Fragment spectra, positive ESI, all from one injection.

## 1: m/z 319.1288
273.123	1.00 C15H17N2O3+ loss of CH2O2
243.112	0.42 C14H15N2O2+ loss of C2H4O3
319.128	0.30 C16H19N2O5+ (precursor)
258.169	0.29
255.113	0.16 C15H15N2O2+ loss of CH2O2 + H2O
290.101	0.13 C15H16NO5+ loss of CH3N
244.096	0.11 C14H14NO3+ loss of C2H5NO2
301.117	0.10 C16H17N2O4+ loss of H2O
271.107	0.10 C15H15N2O3+ loss of CH4O2
227.118	0.08 C14H15N2O+ loss of C2H4O4
283.108	0.08 C16H15N2O3+ loss of 2 H2O
274.129	0.08
222.149	0.07
229.096	0.07 C13H13N2O2+ loss of C3H6O3
275.138	0.07 C15H19N2O3+ loss of CO2
137.096	0.06 C9H13O+
272.092	0.05 C15H14NO4+ loss of CH5NO
215.117	0.05 C13H15N2O+
259.172	0.05
198.092	0.05
202.089	0.04
174.092	0.04
313.808	0.04
Call: Likely formula C16H18N2O5 ([M+H]+, ion C16H19N2O5+). It comes off at 150 s.
Structure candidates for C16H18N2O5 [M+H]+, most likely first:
- COc1ccc2[nH]c3c(c2c1)CCNC3(CCC(=O)O)C(=O)O 0.24
- none of these 0.76

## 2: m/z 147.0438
119.049	1.00 C8H7O+ loss of CO
147.044	0.83 C9H7O2+ (precursor)
124.015	0.50
91.054	0.37 C7H7+ loss of C2O2
142.026	0.05
119.085	0.05
122.019	0.04
120.052	0.04
105.070	0.04
Call: Ion formula C9H7O2+; adduct and structure open. It comes off at 153 s.

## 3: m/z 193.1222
133.101	1.00 C10H13+ loss of C2H4O2
135.044	0.29 C8H7O2+ loss of C4H10
193.122	0.24 C12H17O2+ (precursor)
147.117	0.21 C11H15+ loss of CH2O2
175.112	0.15 C12H15O+ loss of H2O
105.070	0.14 C8H9+ loss of C4H8O2
91.054	0.07 C7H7+
58.065	0.07
119.085	0.05 C9H11+ loss of C3H6O2
107.085	0.05 C8H11+ loss of C4H6O2
151.112	0.05 C10H15O+ loss of C2H2O
176.070	0.05
134.104	0.05
135.080	0.05 C9H11O+ loss of C3H6O
131.085	0.05 C10H11+ loss of C2H6O2
84.960	0.04
Call: Ion formula C12H17O2+; adduct and structure open. It comes off at 154 s.
Structure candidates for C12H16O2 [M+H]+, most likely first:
- CC(=O)OC1CC2CC1C1CC=CC21 0.22
- C=C(C)C1C=CC2(C)OC(=O)CC2C1 0.06
- none of these 0.72

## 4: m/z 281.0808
263.070	1.00 C17H11O3+ loss of H2O
281.080	0.48 C17H13O4+ (precursor)
211.075	0.08 C14H11O2+ loss of C3H2O2
253.085	0.08 C16H13O3+ loss of CO
264.075	0.06
138.123	0.05
Call: Likely formula C17H12O4 ([M+H]+, ion C17H13O4+). It comes off at 154 s.

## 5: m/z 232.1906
214.180	1.00 C12H24NO2+ loss of H2O
232.191	0.90 C12H26NO3+ (precursor)
112.075	0.31 C6H10NO+
196.169	0.25 C12H22NO+ loss of 2 H2O
161.132	0.19 C12H17+ loss of H9NO3
84.081	0.16 C5H10N+
95.085	0.16 C7H11+
55.055	0.15 C4H7+
114.127	0.13 C7H16N+
100.075	0.12 C5H10NO+
133.101	0.10 C10H13+ loss of C2H13NO3
72.081	0.09 C4H10N+
179.143	0.09 C12H19O+ loss of 2 H2O + NH3
119.085	0.09 C9H11+
101.060	0.08 C5H9O2+
116.071	0.07 C5H10NO2+
130.086	0.07 C6H12NO2+
69.070	0.07 C5H9+
187.110	0.07
122.119	0.06
134.177	0.06
75.050	0.05
56.077	0.05
Call: Likely formula C12H25NO3 ([M+H]+, ion C12H26NO3+). It comes off at 155 s.

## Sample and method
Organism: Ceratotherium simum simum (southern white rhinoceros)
Instrument: Q Exactive
Sample metadata: latitude and longitude as deposited: 32.88 N, 117.23 W; method: C18 reverse phase, positive ESI, Q Exactive; health: healthy; material: feces; setting: zoo; sex: female; extract: methanol-water (1:1)
Project: SD Zoo - Rhino fecal samples 2019
Keywords: Rhino, fecal
Repository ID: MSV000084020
